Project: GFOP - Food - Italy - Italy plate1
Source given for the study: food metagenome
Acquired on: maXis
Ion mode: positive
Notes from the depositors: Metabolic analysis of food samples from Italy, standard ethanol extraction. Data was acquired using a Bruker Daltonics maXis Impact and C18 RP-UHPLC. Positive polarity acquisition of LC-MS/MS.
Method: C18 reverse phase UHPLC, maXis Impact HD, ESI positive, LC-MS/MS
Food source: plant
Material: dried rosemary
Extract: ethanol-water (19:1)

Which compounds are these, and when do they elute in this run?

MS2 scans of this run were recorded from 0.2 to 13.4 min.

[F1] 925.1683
287.055 = 25 C15H11O6+; 288.058 = 4; 463.087 = 100 C21H19O12+; 464.091 = 25; 465.093 = 5; 922.011 = 5
What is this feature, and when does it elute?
The ion is C42H37O24+. It comes off at 4.17 min.

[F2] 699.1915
177.054 = 13 C10H9O3+; 221.080 = 18 C12H13O4+; 302.038 = 4; 317.065 = 100 C16H13O7+; 318.070 = 17
Which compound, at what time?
The ion is C34H35O16+. It comes off at 4.72 min.

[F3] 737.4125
187.148 = 25 C14H19+; 201.163 = 25 C15H21+; 203.179 = 23 C15H23+; 205.159 = 38 C14H21O+; 219.173 = 24 C15H23O+; 407.330 = 65 C29H43O+
408.334 = 26; 435.325 = 26 C30H43O2+; 453.336 = 100 C30H45O3+; 454.341 = 29
Identity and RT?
C39H61O13+; most likely C39H60O13 as [M+H]+. No structure assigned. It comes off at 5.24 min.

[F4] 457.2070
107.085 = 9 C8H11+; 121.101 = 9 C9H13+; 133.100 = 100 C10H13+; 134.104 = 12; 135.080 = 15 C9H11O+; 137.095 = 74 C9H13O+
138.098 = 8; 149.131 = 24 C11H17+; 173.132 = 8 C13H17+; 191.142 = 42 C13H19O+
Identity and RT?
C22H33O10+; most likely C22H32O10 as [M+H]+. No structure assigned. Likely class: Fatty Acyls. It comes off at 4.21 min.
Candidates for C22H32O10 [M+H]+, with the chance of each: CC1=CC(=O)CC(C)(C)C1C=CC(C)OC1OC(COC(=O)CC(=O)O)C(O)C(O)C1O (in silico) (0.21) | not listed (0.79)

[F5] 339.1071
117.032 = 14 C8H5O+; 137.063 = 5; 145.027 = 81 C9H5O2+; 146.033 = 5; 149.060 = 15 C9H9O2+; 177.054 = 100 C10H9O3+
178.058 = 8; 265.082 = 3
What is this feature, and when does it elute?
The ion is C16H19O8+. Likely class: Cinnamic acids and derivatives. It comes off at 4.48 min.

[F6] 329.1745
173.059 = 18 C11H9O2+; 183.079 = 15 C13H11O+; 197.095 = 36 C14H13O+; 215.106 = 100 C14H15O2+; 223.112 = 23 C16H15O+; 225.127 = 26 C16H17O+
231.137 = 16 C15H19O2+; 259.096 = 69 C15H15O4+; 273.184 = 32 C18H25O2+; 283.168 = 38 C19H23O2+
Annotation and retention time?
The ion is C20H25O4+. It comes off at 5.72 min.

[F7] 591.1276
285.075 = 45 C16H13O5+; 286.077 = 8; 307.057 = 100 C16H12NaO5+; 308.060 = 23; 341.033 = 4; 359.044 = 20
360.046 = 4; 377.051 = 14; 378.055 = 3
Identity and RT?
The ion is C32H24NaO10+. Likely class: Isoflavonoids. It comes off at 5.79 min.

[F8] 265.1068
115.054 = 26 C9H7+; 117.070 = 30 C9H9+; 145.064 = 100 C10H9O+; 155.060 = 18; 156.057 = 31 C11H8O+•; 173.059 = 64 C11H9O2+
190.062 = 87 C11H10O3+•; 203.070 = 10 C12H11O3+; 205.086 = 10 C12H13O3+; 217.085 = 36 C13H13O3+
Which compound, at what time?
The ion is C14H17O5+. It comes off at 4.01 min.

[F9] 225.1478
81.070 = 30 C6H9+; 91.055 = 31 C7H7+; 95.049 = 32 C6H7O+; 105.070 = 100 C8H9+; 109.064 = 83 C7H9O+; 109.101 = 20 C8H13+
119.085 = 23 C9H11+; 133.100 = 99 C10H13+; 147.116 = 64 C11H15+; 151.111 = 87 C10H15O+
Annotation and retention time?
C13H21O3+; most likely C13H20O3 as [M+H]+. No structure assigned. It comes off at 5.86 min.
Candidates for C13H20O3 [M+H]+, with the chance of each: Methyl jasmonate, CCC=CCC1C(=O)CCC1CC(=O)OC (0.42) | not listed (0.58)

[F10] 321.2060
95.086 = 13 C7H11+; 139.038 = 87 C7H7O3+; 147.043 = 17 C9H7O2+; 153.053 = 9 C8H9O3+; 153.127 = 63 C10H17O+; 165.054 = 40 C9H9O3+
179.071 = 8; 181.085 = 100 C10H13O3+; 182.088 = 11; 195.065 = 18 C10H11O4+
Identity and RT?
C19H29O4+; most likely C19H28O4 as [M+H]+. No structure assigned. It comes off at 6.43 min.

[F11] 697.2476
131.049 = 47 C9H7O+; 145.029 = 15; 161.059 = 20 C10H9O2+; 163.039 = 100 C9H7O3+; 163.076 = 26; 177.054 = 81 C10H9O3+
178.057 = 12; 207.065 = 11 C11H11O4+; 307.082 = 15; 321.097 = 15 C16H17O7+
What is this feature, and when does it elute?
The ion is C36H41O14+. It comes off at 4.37 min.

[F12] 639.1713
177.054 = 11 C10H9O3+; 271.060 = 4; 286.047 = 7; 301.070 = 100 C16H13O6+; 302.074 = 17
Annotation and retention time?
The ion is C32H31O14+. Likely class: Flavonoids. It comes off at 4.66 min.

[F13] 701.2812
145.028 = 10 C9H5O2+; 163.039 = 8 C9H7O3+; 177.054 = 100 C10H9O3+; 178.057 = 12; 207.065 = 13 C11H11O4+; 321.097 = 8 C16H17O7+
339.107 = 10 C16H19O8+
Annotation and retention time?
The ion is C36H45O14+. It comes off at 4.59 min.

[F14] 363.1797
203.108 = 28; 211.110 = 27 C15H15O+; 218.093 = 29 C13H14O3+•; 231.101 = 100 C14H15O3+; 243.104 = 22; 257.114 = 27
271.168 = 50 C18H23O2+; 272.174 = 22; 289.177 = 24 C18H25O3+; 300.173 = 54
Identity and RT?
C20H27O6+; most likely C20H26O6 as [M+H]+. No structure assigned. It comes off at 5.68 min.
Candidates for C20H26O6 [M+H]+, with the chance of each: CC(C)c1cc2c(c(O)c1O)C1(C(=O)O)CCCC(C)(C)C1C(=O)C2O (0.13) | CC(C)c1cc(O)c2c(c1O)C(O)C(=O)C1C(C)(C)CCCC21C(=O)O (0.07) | CC(C)c1cc2c(c(O)c1O)C1(C(=O)O)CCCC(C)(C)C1C1OOC21 (0.03) | not listed (0.77)

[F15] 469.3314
135.116 = 13 C10H15+; 159.117 = 10 C12H15+; 161.130 = 14; 163.149 = 10; 177.164 = 14 C13H21+; 187.150 = 14
189.165 = 13; 315.194 = 10 C20H27O3+; 423.322 = 19 C29H43O2+; 469.330 = 100 precursor
Which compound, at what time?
The ion is C30H45O4+. Likely class: Prenol lipids. It comes off at 6.92 min.

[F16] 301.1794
175.075 = 16 C11H11O2+; 203.106 = 54 C13H15O2+; 217.122 = 34 C14H17O2+; 219.101 = 16 C13H15O3+; 223.111 = 15 C16H15O+; 231.101 = 100 C14H15O3+
232.104 = 14; 241.121 = 17 C16H17O2+; 258.052 = 14; 273.185 = 19 C18H25O2+
Annotation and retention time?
The ion is C19H25O3+. It comes off at 5.40 min.

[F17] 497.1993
163.041 = 13; 177.053 = 12 C10H9O3+; 245.061 = 14 C8H14NaO7+; 249.144 = 9 C13H22NaO3+; 289.052 = 100 C9H14NaO9+; 290.054 = 16
411.197 = 9 C19H32NaO8+; 453.210 = 32; 495.184 = 12; 497.199 = 62 precursor
Which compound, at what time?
C22H34NaO11+; most likely C22H34O11 as [M+Na]+. No structure assigned. It comes off at 4.03 min.

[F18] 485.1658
85.027 = 12 C4H5O2+; 127.037 = 3; 129.054 = 5 C6H9O3+; 137.060 = 3; 145.028 = 25 C9H5O2+; 177.054 = 100 C10H9O3+
178.057 = 10; 179.071 = 6; 201.165 = 5; 339.107 = 6 C16H19O8+
Identity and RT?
The ion is C22H29O12+. It comes off at 4.61 min.

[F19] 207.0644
91.055 = 32 C7H7+; 119.049 = 13 C8H7O+; 133.064 = 40 C9H9O+; 135.045 = 14; 147.043 = 26 C9H7O2+; 149.022 = 16 C8H5O3+
149.058 = 17 C9H9O2+; 161.058 = 100 C10H9O2+; 162.063 = 12; 176.082 = 69
Annotation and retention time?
The ion is C11H11O4+. It comes off at 4.18 min.

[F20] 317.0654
168.005 = 12 C7H4O5+•; 302.042 = 100 C15H10O7+•; 303.045 = 15; 317.065 = 26 precursor
What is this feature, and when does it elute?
The ion is C16H13O7+. Likely class: Flavonoids. It comes off at 4.60 min.

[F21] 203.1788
91.054 = 34 C7H7+; 95.086 = 30 C7H11+; 105.070 = 97 C8H9+; 107.086 = 29 C8H11+; 109.100 = 28; 119.085 = 100 C9H11+
133.100 = 62 C10H13+; 147.117 = 60 C11H15+; 161.131 = 45 C12H17+; 203.179 = 31 precursor
Which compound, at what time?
The ion is C15H23+. It comes off at 5.43 min.

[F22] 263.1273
105.070 = 17 C8H9+; 133.064 = 25 C9H9O+; 145.064 = 11 C10H9O+; 161.059 = 100 C10H9O2+; 162.062 = 10; 171.116 = 9 C13H15+
184.087 = 7; 189.054 = 36 C11H9O3+; 199.111 = 9 C14H15O+; 217.122 = 58 C14H17O2+
Identity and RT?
C15H19O4+; most likely C15H18O4 as [M+H]+. No structure assigned. It comes off at 4.31 min.

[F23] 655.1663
177.054 = 11 C10H9O3+; 302.042 = 6; 317.065 = 100 C16H13O7+; 318.069 = 18
What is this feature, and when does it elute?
The ion is C32H31O15+. Likely class: Flavonoids. It comes off at 4.47 min.

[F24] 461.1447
287.055 = 12 C15H11O6+; 299.091 = 100 C17H15O5+; 300.094 = 19; 301.070 = 4 C16H13O6+
What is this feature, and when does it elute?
C23H25O10+; most likely C23H24O10 as [M+H]+. No structure assigned. Likely class: Isoflavonoids. It comes off at 4.89 min.
Candidates for C23H24O10 [M+H]+, with the chance of each: 6,4'-Dimethoxyisoflavone-7-glucoside, COc1ccc(-c2coc3cc(OC4OC(CO)C(O)C(O)C4O)c(OC)cc3c2=O)cc1 (0.10) | not listed (0.90)

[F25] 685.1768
163.038 = 6 C9H7O3+; 175.038 = 3; 207.065 = 13 C11H11O4+; 302.042 = 5; 317.065 = 100 C16H13O7+; 318.068 = 17
Identity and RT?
The ion is C33H33O16+. Likely class: Flavonoids. It comes off at 4.36 min.

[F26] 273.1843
157.064 = 56 C11H9O+; 165.092 = 36; 171.049 = 26; 175.075 = 51 C11H11O2+; 189.092 = 25; 191.107 = 26 C12H15O2+
203.106 = 95 C13H15O2+; 217.122 = 100 C14H17O2+; 231.136 = 35 C15H19O2+; 273.183 = 48 precursor
What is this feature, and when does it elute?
The ion is C18H25O2+. It comes off at 5.41 min.

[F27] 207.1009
105.070 = 12 C8H9+; 115.053 = 9 C9H7+; 131.047 = 13; 133.064 = 46 C9H9O+; 149.059 = 20 C9H9O2+; 161.059 = 100 C10H9O2+
162.063 = 11; 175.074 = 10 C11H11O2+; 176.082 = 46 C11H12O2+•; 177.054 = 11 C10H9O3+
What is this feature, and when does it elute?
The ion is C12H15O3+. It comes off at 4.22 min.

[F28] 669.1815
207.064 = 12 C11H11O4+; 286.047 = 6; 301.070 = 100 C16H13O6+; 302.074 = 16
Annotation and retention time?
The ion is C33H33O15+. Likely class: Flavonoids. It comes off at 4.53 min.

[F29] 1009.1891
287.055 = 28 C15H11O6+; 288.058 = 4; 505.098 = 100; 506.101 = 25; 507.103 = 6
Annotation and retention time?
The ion is C46H41O26+. Likely class: Flavonoids. It comes off at 4.55 min.
